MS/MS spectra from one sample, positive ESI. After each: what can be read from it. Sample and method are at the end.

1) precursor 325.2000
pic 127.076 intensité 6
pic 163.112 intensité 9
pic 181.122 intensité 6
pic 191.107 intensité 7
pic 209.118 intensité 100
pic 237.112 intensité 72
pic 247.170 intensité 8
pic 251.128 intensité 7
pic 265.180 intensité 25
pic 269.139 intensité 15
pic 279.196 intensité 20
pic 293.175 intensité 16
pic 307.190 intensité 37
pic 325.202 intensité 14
The ion is C18H29O5+. (p = 0.97). Retention 9.7 min.
Annotated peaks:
325.202: C18H29O5+ precursor
307.190: C18H27O4+ (H2O lost)
293.175: C17H25O4+ (CH4O lost)
279.196: C17H27O3+ (CH2O2 lost)
269.139: C14H21O5+ (C4H8 lost)
265.180: C16H25O3+ (C2H4O2 lost)
251.128: C14H19O4+ (C4H10O lost)
247.170: C16H23O2+ (C2H6O3 lost)
237.112: C13H17O4+ (C5H12O lost)
209.118: C12H17O3+
191.107: C12H15O2+
181.122: C11H17O2+
163.112: C11H15O+
127.076: C7H11O2+

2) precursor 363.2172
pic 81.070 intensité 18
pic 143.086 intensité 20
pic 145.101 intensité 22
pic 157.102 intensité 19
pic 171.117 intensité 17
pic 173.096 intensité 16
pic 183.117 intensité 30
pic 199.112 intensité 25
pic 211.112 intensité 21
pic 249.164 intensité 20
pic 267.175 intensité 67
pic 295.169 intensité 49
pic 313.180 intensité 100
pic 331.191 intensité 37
Likely formula C21H30O5 ([M+H]+, ion C21H31O5+). (p = 0.96). Retention 9.8 min.
Annotated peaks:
331.191: C20H27O4+ (CH4O lost)
313.180: C20H25O3+ (CH6O2 lost)
295.169: C20H23O2+ (CH8O3 lost)
267.175: C19H23O+ (C2H8O4 lost)
249.164: C19H21+
199.112: C14H15O+
183.117: C14H15+
173.096: C12H13O+
171.117: C13H15+
157.102: C12H13+
145.101: C11H13+
143.086: C11H11+
81.070: C6H9+

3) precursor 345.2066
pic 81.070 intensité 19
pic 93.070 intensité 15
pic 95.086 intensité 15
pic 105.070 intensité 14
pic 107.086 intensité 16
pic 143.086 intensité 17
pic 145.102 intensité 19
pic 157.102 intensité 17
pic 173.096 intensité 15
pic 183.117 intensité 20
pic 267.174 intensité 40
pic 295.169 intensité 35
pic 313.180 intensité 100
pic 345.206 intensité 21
The ion is C21H29O4+. (p = 1.00). Retention 9.8 min.
Annotated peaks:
345.206: C21H29O4+ precursor
313.180: C20H25O3+ (CH4O lost)
295.169: C20H23O2+ (CH6O2 lost)
267.174: C19H23O+ (C2H6O3 lost)
183.117: C14H15+
173.096: C12H13O+
157.102: C12H13+
145.102: C11H13+
143.086: C11H11+
107.086: C8H11+
105.070: C8H9+
95.086: C7H11+
93.070: C7H9+
81.070: C6H9+

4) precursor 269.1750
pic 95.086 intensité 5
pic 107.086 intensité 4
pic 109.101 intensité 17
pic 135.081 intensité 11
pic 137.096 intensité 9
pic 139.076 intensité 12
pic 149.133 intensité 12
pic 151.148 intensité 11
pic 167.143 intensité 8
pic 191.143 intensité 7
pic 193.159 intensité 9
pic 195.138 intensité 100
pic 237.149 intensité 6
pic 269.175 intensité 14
Likely formula C15H24O4 ([M+H]+, ion C15H25O4+). (p = 0.91). Retention 9.8 min.
Annotated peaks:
269.175: C15H25O4+ precursor
237.149: C14H21O3+ (CH4O lost)
195.138: C12H19O2+ (C3H6O2 lost)
193.159: C13H21O+ (C2H4O3 lost)
191.143: C13H19O+ (C2H6O3 lost)
167.143: C11H19O+
151.148: C11H19+
149.133: C11H17+
139.076: C8H11O2+
137.096: C9H13O+
135.081: C9H11O+
109.101: C8H13+
107.086: C8H11+
95.086: C7H11+

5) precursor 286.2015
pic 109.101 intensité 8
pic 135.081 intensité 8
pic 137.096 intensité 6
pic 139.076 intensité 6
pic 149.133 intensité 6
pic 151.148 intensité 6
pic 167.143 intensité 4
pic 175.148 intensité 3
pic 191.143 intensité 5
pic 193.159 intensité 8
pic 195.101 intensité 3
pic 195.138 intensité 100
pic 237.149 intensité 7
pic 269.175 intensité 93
Likely formula C15H24O4 ([M+NH4]+, ion C15H28NO4+). (p = 0.99). Retention 9.8 min.
Annotated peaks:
269.175: C15H25O4+ (NH3 lost)
237.149: C14H21O3+ (CH7NO lost)
195.138: C12H19O2+ (C3H9NO2 lost)
193.159: C13H21O+ (C2H7NO3 lost)
191.143: C13H19O+ (C2H9NO3 lost)
151.148: C11H19+
149.133: C11H17+
139.076: C8H11O2+
137.096: C9H13O+
135.081: C9H11O+
109.101: C8H13+

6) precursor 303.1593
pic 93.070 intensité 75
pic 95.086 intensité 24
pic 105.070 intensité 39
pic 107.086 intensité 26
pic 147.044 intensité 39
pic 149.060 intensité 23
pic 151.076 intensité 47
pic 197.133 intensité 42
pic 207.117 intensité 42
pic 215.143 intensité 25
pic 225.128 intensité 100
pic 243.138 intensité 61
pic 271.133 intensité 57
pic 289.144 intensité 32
The ion is C18H23O4+. (p = 0.99). Retention 9.8 min.
Annotated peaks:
289.144: C17H21O4+ (CH2 lost)
271.133: C17H19O3+ (CH4O lost)
243.138: C16H19O2+ (C2H4O2 lost)
225.128: C16H17O+ (C2H6O3 lost)
215.143: C15H19O+ (C3H4O3 lost)
207.117: C16H15+ (C2H8O4 lost)
197.133: C15H17+
151.076: C9H11O2+
149.060: C9H9O2+
147.044: C9H7O2+
107.086: C8H11+
105.070: C8H9+
95.086: C7H11+
93.070: C7H9+

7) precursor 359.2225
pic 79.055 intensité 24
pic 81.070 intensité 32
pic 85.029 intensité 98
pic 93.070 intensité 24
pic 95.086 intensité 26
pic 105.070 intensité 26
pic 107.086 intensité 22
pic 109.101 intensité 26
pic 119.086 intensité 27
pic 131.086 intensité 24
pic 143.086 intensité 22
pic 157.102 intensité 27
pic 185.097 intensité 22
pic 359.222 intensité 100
The ion is C22H31O4+. (p = 1.00). Retention 9.8 min.
Chance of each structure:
Canrenoic acid, CC12CCC(=O)C=C1C=CC1C2CCC2(C)C1CCC2(O)CCC(=O)O as [M+H]+ (0.16)
COC(=O)CCCC(O)C(O)C=CC=CC#CC=CC(O)C1CCCCC1 as [M+H-H2O]+ (0.04)
none of these (0.80)
Annotated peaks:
359.222: C22H31O4+ precursor
185.097: C13H13O+
157.102: C12H13+
143.086: C11H11+
131.086: C10H11+
119.086: C9H11+
109.101: C8H13+
107.086: C8H11+
105.070: C8H9+
95.086: C7H11+
93.070: C7H9+
85.029: C4H5O2+
81.070: C6H9+
79.055: C6H7+

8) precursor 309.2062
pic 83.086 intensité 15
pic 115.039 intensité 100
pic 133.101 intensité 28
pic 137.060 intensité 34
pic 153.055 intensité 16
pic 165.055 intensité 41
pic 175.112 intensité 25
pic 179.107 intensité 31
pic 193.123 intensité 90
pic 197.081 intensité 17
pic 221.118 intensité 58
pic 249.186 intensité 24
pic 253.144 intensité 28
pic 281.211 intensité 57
The ion is C18H29O4+. (p = 1.00). Retention 9.8 min.
Annotated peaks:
281.211: C17H29O3+ (CO lost)
253.144: C14H21O4+ (C4H8 lost)
249.186: C16H25O2+ (C2H4O2 lost)
221.118: C13H17O3+ (C5H12O lost)
197.081: C10H13O4+
193.123: C12H17O2+
179.107: C11H15O2+
175.112: C12H15O+
165.055: C9H9O3+
153.055: C8H9O3+
137.060: C8H9O2+
133.101: C10H13+
115.039: C5H7O3+
83.086: C6H11+

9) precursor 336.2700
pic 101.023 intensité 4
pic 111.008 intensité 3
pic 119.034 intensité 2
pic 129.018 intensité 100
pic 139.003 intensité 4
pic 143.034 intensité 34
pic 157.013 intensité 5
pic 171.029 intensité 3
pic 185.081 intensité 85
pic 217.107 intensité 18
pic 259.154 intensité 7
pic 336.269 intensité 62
Unassigned. Retention 9.9 min.

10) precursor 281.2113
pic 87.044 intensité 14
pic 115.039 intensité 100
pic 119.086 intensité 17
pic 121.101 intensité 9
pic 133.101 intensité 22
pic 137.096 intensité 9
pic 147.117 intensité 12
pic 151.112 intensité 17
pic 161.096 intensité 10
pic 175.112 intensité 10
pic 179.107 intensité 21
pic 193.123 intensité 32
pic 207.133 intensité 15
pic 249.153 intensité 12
The ion is C17H29O3+. (p = 0.96). Retention 9.9 min.
Annotated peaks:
193.123: C12H17O2+ (C5H12O lost)
179.107: C11H15O2+
151.112: C10H15O+
147.117: C11H15+
137.096: C9H13O+
133.101: C10H13+
121.101: C9H13+
119.086: C9H11+
115.039: C5H7O3+
87.044: C4H7O2+

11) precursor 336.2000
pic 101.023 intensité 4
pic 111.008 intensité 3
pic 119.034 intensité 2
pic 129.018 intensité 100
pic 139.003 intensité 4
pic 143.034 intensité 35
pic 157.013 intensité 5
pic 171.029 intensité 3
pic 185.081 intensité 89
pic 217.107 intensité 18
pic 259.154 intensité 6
Likely formula C15H26O7 ([M+NH4]+, ion C15H30NO7+). (p = 1.00). Retention 9.9 min.
Chance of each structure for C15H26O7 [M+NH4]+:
CCCCOC(=O)CC(O)(CC(=O)OCCCC)C(=O)OC (in silico) (0.08)
CCCCOC(=O)CC(O)(CC(=O)OC)C(=O)OCCCC (in silico) (0.04)
none of these (0.88)
Annotated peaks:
259.154: C13H23O5+ (C2H7NO2 lost)
217.107: C10H17O5+
157.013: C6H5O5+
143.034: C6H7O4+
129.018: C5H5O4+

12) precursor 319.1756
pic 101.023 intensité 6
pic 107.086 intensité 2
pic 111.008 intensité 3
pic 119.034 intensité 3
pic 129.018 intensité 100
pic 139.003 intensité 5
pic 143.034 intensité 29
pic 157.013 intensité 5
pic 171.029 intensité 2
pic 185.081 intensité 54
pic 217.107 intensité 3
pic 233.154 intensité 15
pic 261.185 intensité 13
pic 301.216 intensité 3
Likely formula C15H26O7 ([M+H]+, ion C15H27O7+). (p = 0.98). Retention 9.9 min.
Chance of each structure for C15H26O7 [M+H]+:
CCCCOC(=O)CC(O)(CC(=O)OCCCC)C(=O)OC (in silico) (0.12)
CCCCOC(=O)CC(O)(CC(=O)OC)C(=O)OCCCC (in silico) (0.07)
CCCCOC(CC(=O)OC)(CC(=O)OCCC)C(=O)OC (0.03)
none of these (0.78)
Annotated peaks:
185.081: C9H13O4+
157.013: C6H5O5+
143.034: C6H7O4+
129.018: C5H5O4+
101.023: C4H5O3+

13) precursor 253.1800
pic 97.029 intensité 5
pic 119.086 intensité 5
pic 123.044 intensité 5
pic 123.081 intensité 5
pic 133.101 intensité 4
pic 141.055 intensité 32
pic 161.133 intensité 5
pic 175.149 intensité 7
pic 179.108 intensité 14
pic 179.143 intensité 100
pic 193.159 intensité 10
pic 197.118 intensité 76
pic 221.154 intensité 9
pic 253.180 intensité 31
Likely formula C15H24O3 ([M+H]+, ion C15H25O3+). (p = 0.91). Retention 9.9 min.
Annotated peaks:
253.180: C15H25O3+ precursor
221.154: C14H21O2+ (CH4O lost)
197.118: C11H17O3+ (C4H8 lost)
193.159: C13H21O+ (C2H4O2 lost)
179.143: C12H19O+ (C3H6O2 lost)
175.149: C13H19+ (C2H6O3 lost)
161.133: C12H17+ (C3H8O3 lost)
141.055: C7H9O3+
133.101: C10H13+
123.081: C8H11O+
123.044: C7H7O2+
119.086: C9H11+
97.029: C5H5O2+

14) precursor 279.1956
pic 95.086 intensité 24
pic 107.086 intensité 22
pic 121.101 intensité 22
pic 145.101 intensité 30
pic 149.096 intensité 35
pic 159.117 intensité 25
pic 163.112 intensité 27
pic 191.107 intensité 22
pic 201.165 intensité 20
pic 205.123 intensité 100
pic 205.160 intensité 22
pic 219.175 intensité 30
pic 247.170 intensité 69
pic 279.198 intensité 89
No confident match or formula. Retention 10.1 min.

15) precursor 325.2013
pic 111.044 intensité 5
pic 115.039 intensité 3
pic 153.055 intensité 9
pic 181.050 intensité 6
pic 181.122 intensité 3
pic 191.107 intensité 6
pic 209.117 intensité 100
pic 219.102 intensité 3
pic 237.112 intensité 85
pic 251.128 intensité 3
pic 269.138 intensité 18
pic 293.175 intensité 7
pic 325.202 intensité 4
Best ion formula, uncertain: C18H29O5+. (p = 0.84). Retention 10.1 min.
Annotated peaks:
325.202: C18H29O5+ precursor
293.175: C17H25O4+ (CH4O lost)
269.138: C14H21O5+ (C4H8 lost)
237.112: C13H17O4+ (C5H12O lost)
209.117: C12H17O3+
191.107: C12H15O2+
181.050: C9H9O4+
153.055: C8H9O3+
111.044: C6H7O2+

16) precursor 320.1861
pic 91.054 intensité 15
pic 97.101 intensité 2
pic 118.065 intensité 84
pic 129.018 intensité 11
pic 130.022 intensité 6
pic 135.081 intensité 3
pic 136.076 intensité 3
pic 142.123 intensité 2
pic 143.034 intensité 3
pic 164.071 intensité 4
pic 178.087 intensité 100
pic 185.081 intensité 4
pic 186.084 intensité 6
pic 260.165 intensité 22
The ion is C18H26NO4+. (p = 0.97). Retention 10.1 min.
Annotated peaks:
260.165: C16H22NO2+ (C2H4O2 lost)
178.087: C10H12NO2+
164.071: C9H10NO2+
129.018: C5H5O4+
118.065: C8H8N+
91.054: C7H7+

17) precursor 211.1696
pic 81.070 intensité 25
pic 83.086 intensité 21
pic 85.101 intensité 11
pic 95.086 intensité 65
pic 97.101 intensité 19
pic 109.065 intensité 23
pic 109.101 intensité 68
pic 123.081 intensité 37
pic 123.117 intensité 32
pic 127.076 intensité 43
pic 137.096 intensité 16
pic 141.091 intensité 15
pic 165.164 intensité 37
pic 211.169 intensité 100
Likely formula C13H22O2 ([M+H]+, ion C13H23O2+). (p = 0.99). Retention 10.1 min.
Annotated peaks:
211.169: C13H23O2+ precursor
165.164: C12H21+ (CH2O2 lost)
141.091: C8H13O2+ (C5H10 lost)
137.096: C9H13O+ (C4H10O lost)
127.076: C7H11O2+ (C6H12 lost)
123.117: C9H15+ (C4H8O2 lost)
123.081: C8H11O+ (C5H12O lost)
109.101: C8H13+
109.065: C7H9O+
97.101: C7H13+
95.086: C7H11+
85.101: C6H13+
83.086: C6H11+
81.070: C6H9+

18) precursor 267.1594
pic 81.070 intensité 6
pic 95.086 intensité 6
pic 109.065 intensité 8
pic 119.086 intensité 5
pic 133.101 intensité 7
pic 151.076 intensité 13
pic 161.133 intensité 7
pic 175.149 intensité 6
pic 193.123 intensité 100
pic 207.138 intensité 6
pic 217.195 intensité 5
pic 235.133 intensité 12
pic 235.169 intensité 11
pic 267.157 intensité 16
Likely formula C15H22O4 ([M+H]+, ion C15H23O4+). (p = 0.92). Retention 10.1 min.
Annotated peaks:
267.157: C15H23O4+ precursor
235.133: C14H19O3+ (CH4O lost)
207.138: C13H19O2+ (C2H4O2 lost)
193.123: C12H17O2+ (C3H6O2 lost)
175.149: C13H19+ (C2H4O4 lost)
161.133: C12H17+
151.076: C9H11O2+
133.101: C10H13+
119.086: C9H11+
109.065: C7H9O+
95.086: C7H11+
81.070: C6H9+

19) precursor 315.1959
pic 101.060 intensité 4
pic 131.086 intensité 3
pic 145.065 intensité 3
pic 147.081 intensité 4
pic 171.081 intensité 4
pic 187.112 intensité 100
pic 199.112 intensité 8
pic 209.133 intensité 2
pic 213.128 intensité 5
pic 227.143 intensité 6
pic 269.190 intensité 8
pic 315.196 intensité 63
[M+H]+, C20H26O3, CC(C)c1ccc2c(c1)C(=O)CC1C(C)(C(=O)O)CCCC21C, 1,4a-dimethyl-9-oxo-7-propan-2-yl-3,4,10,10a-tetrahydro-2H-phenanthrene-1-carboxylic acid [level 2] No standard was run, so an isomer is possible. Retention 10.1 min.
Annotated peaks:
315.196: C20H27O3+ precursor
269.190: C19H25O+ (CH2O2 lost)
227.143: C16H19O+ (C4H8O2 lost)
213.128: C15H17O+
209.133: C16H17+
199.112: C14H15O+
187.112: C13H15O+
171.081: C12H11O+
147.081: C10H11O+
145.065: C10H9O+
131.086: C10H11+

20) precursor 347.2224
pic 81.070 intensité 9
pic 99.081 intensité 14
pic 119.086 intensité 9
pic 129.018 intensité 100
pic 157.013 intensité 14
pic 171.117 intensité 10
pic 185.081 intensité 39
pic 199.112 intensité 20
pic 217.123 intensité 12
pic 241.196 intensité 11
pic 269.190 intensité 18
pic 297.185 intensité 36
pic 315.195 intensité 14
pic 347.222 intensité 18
The ion is C21H31O4+. (p = 1.00). Retention 10.2 min.
Annotated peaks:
347.222: C21H31O4+ precursor
315.195: C20H27O3+ (CH4O lost)
297.185: C20H25O2+ (CH6O2 lost)
269.190: C19H25O+ (C2H6O3 lost)
241.196: C18H25+
217.123: C14H17O2+
199.112: C14H15O+
185.081: C9H13O4+
171.117: C13H15+
129.018: C5H5O4+
119.086: C9H11+
99.081: C6H11O+
81.070: C6H9+

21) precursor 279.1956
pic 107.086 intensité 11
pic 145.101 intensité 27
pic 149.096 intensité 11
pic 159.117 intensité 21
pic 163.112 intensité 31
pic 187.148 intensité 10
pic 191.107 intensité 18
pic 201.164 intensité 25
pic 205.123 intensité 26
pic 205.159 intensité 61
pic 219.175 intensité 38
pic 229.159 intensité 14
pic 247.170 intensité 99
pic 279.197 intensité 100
The ion is C17H27O3+. (p = 1.00). Retention 10.2 min.
Annotated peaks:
279.197: C17H27O3+ precursor
247.170: C16H23O2+ (CH4O lost)
229.159: C16H21O+ (CH6O2 lost)
219.175: C15H23O+ (C2H4O2 lost)
205.159: C14H21O+ (C3H6O2 lost)
205.123: C13H17O2+ (C4H10O lost)
201.164: C15H21+ (C2H6O3 lost)
191.107: C12H15O2+ (C5H12O lost)
187.148: C14H19+ (C3H8O3 lost)
163.112: C11H15O+
159.117: C12H15+
149.096: C10H13O+
145.101: C11H13+
107.086: C8H11+

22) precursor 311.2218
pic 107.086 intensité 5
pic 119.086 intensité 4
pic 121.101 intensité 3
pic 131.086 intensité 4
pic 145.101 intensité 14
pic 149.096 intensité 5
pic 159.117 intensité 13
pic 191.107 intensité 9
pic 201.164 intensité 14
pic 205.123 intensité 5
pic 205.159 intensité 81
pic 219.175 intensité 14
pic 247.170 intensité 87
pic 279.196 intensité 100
Likely formula C18H30O4 ([M+H]+, ion C18H31O4+). (p = 0.98). Retention 10.2 min.
Annotated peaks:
279.196: C17H27O3+ (CH4O lost)
247.170: C16H23O2+ (C2H8O2 lost)
219.175: C15H23O+ (C3H8O3 lost)
205.159: C14H21O+
201.164: C15H21+
159.117: C12H15+
149.096: C10H13O+
145.101: C11H13+
131.086: C10H11+
107.086: C8H11+

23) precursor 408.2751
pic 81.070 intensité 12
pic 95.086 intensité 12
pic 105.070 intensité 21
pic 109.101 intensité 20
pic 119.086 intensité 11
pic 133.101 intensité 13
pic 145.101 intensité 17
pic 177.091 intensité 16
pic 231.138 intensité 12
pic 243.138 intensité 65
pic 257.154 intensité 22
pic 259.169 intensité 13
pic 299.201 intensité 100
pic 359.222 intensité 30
Likely formula C23H34O5 ([M+NH4]+, ion C23H38NO5+). (p = 1.00). Retention 10.2 min.
Annotated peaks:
359.222: C22H31O4+ (CH7NO lost)
299.201: C20H27O2+
259.169: C17H23O2+
231.138: C15H19O2+
177.091: C11H13O2+
145.101: C11H13+
133.101: C10H13+
119.086: C9H11+
109.101: C8H13+
105.070: C8H9+
95.086: C7H11+
81.070: C6H9+

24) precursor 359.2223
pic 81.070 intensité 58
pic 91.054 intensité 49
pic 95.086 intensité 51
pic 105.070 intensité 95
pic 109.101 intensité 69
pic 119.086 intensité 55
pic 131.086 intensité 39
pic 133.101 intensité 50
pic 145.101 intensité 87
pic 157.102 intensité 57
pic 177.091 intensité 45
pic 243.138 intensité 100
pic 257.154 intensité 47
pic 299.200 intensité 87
The ion is C22H31O4+. (p = 1.00) Co-elutes with scan 23, which gives this ion as a fragment: possibly formed in the source. Retention 10.2 min.
Annotated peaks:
299.200: C20H27O2+ (C2H4O2 lost)
257.154: C17H21O2+
243.138: C16H19O2+
177.091: C11H13O2+
157.102: C12H13+
145.101: C11H13+
133.101: C10H13+
131.086: C10H11+
119.086: C9H11+
109.101: C8H13+
105.070: C8H9+
95.086: C7H11+
91.054: C7H7+
81.070: C6H9+

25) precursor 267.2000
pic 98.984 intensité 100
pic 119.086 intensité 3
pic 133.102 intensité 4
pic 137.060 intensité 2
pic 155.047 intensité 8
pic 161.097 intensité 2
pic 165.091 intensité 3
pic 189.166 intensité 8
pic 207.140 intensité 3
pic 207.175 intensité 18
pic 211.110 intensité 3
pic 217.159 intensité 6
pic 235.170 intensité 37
Unknown. Retention 10.2 min.

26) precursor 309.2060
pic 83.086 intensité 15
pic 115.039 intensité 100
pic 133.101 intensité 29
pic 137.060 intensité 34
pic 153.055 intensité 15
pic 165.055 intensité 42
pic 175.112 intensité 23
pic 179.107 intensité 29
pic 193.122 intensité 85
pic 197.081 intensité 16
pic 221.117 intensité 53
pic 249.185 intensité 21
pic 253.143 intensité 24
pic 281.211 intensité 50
The ion is C18H29O4+. (p = 1.00). Retention 10.3 min.
Annotated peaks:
281.211: C17H29O3+ (CO lost)
253.143: C14H21O4+ (C4H8 lost)
249.185: C16H25O2+ (C2H4O2 lost)
221.117: C13H17O3+ (C5H12O lost)
197.081: C10H13O4+
193.122: C12H17O2+
179.107: C11H15O2+
175.112: C12H15O+
165.055: C9H9O3+
153.055: C8H9O3+
137.060: C8H9O2+
133.101: C10H13+
115.039: C5H7O3+
83.086: C6H11+

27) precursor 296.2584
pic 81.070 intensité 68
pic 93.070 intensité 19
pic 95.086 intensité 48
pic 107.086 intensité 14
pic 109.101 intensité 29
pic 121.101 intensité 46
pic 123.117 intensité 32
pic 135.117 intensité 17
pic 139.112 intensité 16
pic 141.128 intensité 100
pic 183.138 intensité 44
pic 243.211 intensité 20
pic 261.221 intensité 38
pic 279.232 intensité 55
The ion is C18H34NO2+. (p = 1.00). Retention 10.3 min.
Annotated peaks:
279.232: C18H31O2+ (NH3 lost)
261.221: C18H29O+ (H2O + NH3 lost)
243.211: C18H27+ (2 H2O + NH3 lost)
183.138: C11H19O2+
141.128: C9H17O+
139.112: C9H15O+
135.117: C10H15+
123.117: C9H15+
121.101: C9H13+
109.101: C8H13+
107.086: C8H11+
95.086: C7H11+
93.070: C7H9+
81.070: C6H9+

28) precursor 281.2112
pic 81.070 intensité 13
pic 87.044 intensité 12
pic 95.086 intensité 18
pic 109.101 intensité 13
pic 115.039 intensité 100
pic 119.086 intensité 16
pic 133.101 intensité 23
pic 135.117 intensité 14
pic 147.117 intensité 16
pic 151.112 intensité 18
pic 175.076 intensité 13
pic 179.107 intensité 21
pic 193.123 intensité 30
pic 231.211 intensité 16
The ion is C17H29O3+. (p = 0.96). Retention 10.3 min.
Annotated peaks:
193.123: C12H17O2+ (C5H12O lost)
179.107: C11H15O2+
151.112: C10H15O+
147.117: C11H15+
135.117: C10H15+
133.101: C10H13+
119.086: C9H11+
115.039: C5H7O3+
109.101: C8H13+
95.086: C7H11+
87.044: C4H7O2+
81.070: C6H9+

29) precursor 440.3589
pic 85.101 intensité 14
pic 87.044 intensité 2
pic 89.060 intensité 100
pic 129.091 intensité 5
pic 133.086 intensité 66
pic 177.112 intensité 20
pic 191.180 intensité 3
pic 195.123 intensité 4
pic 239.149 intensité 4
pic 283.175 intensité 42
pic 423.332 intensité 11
Likely formula C22H46O7 ([M+NH4]+, ion C22H50NO7+). (p = 0.99). Retention 10.3 min.
Chance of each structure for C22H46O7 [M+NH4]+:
CCCCCCCCCCOCCOCCOCCOCCOCCOCCO (0.44)
CC(C)CCCCCCCOCCOCCOCCOCCOCCOCCO (0.05)
none of these (0.51)
Annotated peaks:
423.332: C22H47O7+ (NH3 lost)
283.175: C12H27O7+
239.149: C10H23O6+
195.123: C8H19O5+
177.112: C8H17O4+
133.086: C6H13O3+
129.091: C7H13O2+
89.060: C4H9O2+
85.101: C6H13+

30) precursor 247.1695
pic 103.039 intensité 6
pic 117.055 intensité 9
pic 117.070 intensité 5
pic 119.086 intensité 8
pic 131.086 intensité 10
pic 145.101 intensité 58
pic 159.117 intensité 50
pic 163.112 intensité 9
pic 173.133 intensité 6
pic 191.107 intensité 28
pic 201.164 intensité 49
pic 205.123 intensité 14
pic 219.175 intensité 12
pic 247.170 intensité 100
The ion is C16H23O2+. (p = 1.00). Retention 10.3 min.
Annotated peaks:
247.170: C16H23O2+ precursor
219.175: C15H23O+ (CO lost)
205.123: C13H17O2+ (C3H6 lost)
201.164: C15H21+ (CH2O2 lost)
191.107: C12H15O2+ (C4H8 lost)
173.133: C13H17+ (C3H6O2 lost)
163.112: C11H15O+ (C5H8O lost)
159.117: C12H15+ (C4H8O2 lost)
145.101: C11H13+
131.086: C10H11+
119.086: C9H11+
117.070: C9H9+

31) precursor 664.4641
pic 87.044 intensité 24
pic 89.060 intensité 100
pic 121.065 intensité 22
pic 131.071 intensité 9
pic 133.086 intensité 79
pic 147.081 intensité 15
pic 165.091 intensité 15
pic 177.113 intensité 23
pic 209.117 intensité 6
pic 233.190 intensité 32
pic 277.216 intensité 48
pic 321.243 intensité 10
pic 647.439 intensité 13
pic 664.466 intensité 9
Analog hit: Nonoxynol-9 | CCCCCCCCCc1ccc(OCCOCCOCCOCCOCCOCCOCCOCCOCCO)cc1 | [M+NH4]+ | delta +30.0106 | +CH2O. So [M+NH4]+ of C34H62O11. Treat the relationship as a lead only. Retention 10.3 min.
Annotated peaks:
664.466: C34H66NO11+ precursor
647.439: C34H63O11+ (NH3 lost)
321.243: C20H33O3+
277.216: C18H29O2+
209.117: C12H17O3+
177.113: C8H17O4+
165.091: C10H13O2+
147.081: C10H11O+
133.086: C6H13O3+
131.071: C6H11O3+
121.065: C8H9O+
89.060: C4H9O2+
87.044: C4H7O2+

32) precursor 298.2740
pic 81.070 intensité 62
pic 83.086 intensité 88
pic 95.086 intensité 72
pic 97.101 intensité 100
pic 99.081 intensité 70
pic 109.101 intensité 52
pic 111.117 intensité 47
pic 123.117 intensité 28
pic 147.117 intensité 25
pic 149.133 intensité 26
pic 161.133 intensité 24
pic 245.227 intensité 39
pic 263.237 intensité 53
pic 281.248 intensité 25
The ion is C18H36NO2+. (p = 1.00). Retention 10.4 min.
Annotated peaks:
281.248: C18H33O2+ (NH3 lost)
263.237: C18H31O+ (H2O + NH3 lost)
245.227: C18H29+ (2 H2O + NH3 lost)
161.133: C12H17+
149.133: C11H17+
147.117: C11H15+
123.117: C9H15+
111.117: C8H15+
109.101: C8H13+
99.081: C6H11O+
97.101: C7H13+
95.086: C7H11+
83.086: C6H11+
81.070: C6H9+

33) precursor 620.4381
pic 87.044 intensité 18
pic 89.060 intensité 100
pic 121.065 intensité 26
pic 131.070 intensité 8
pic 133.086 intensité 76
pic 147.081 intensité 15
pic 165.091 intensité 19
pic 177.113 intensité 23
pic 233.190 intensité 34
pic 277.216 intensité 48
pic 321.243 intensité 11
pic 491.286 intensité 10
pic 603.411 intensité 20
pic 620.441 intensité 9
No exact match. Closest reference: Nonoxynol-9, CCCCCCCCCc1ccc(OCCOCCOCCOCCOCCOCCOCCOCCOCCO)cc1 ([M+NH4]+ 634.4525), shifted by -14.0157 (-CH2). Likely C32H58O10, observed as [M+NH4]+. Probably one CH2 fewer (demethylated form or lower homolog); the site is not known. Treat the relationship as a lead only. Retention 10.4 min.
Annotated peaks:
620.441: C32H62NO10+ precursor
603.411: C32H59O10+ (NH3 lost)
491.286: C24H43O10+
321.243: C20H33O3+
277.216: C18H29O2+
233.190: C16H25O+
177.113: C8H17O4+
165.091: C10H13O2+
147.081: C10H11O+
133.086: C6H13O3+
131.070: C6H11O3+
121.065: C8H9O+
89.060: C4H9O2+
87.044: C4H7O2+

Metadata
Source given for the study: environmental samples
MS platform: Q Exactive
Study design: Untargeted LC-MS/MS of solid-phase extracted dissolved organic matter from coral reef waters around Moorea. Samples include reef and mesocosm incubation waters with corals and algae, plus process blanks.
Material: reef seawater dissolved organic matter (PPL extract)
Extract: solid-phase extraction (PPL)
Setting: coral reef, Moorea
Study: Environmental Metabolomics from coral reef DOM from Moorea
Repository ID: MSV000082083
